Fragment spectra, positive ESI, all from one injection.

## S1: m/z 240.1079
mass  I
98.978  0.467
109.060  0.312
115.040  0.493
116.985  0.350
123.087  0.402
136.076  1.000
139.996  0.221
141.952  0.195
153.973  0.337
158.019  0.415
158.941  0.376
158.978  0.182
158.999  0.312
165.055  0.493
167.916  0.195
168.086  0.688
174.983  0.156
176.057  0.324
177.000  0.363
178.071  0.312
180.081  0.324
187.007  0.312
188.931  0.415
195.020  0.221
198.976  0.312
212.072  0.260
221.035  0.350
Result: Unassigned. Elutes at 44 s.

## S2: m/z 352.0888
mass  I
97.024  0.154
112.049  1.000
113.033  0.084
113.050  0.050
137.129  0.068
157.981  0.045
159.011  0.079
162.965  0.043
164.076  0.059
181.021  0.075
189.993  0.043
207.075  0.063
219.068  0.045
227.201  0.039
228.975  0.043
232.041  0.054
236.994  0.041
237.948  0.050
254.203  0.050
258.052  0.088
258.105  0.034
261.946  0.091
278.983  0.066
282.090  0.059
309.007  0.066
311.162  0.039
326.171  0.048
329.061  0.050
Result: Unknown. Elutes at 108 s.

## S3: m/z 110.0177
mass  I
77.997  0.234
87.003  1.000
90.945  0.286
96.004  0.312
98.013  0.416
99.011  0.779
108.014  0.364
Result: Unassigned. Elutes at 195 s.

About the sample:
Species: Mus musculus
Acquired on: maXis
Study: CalTech murine model autism study
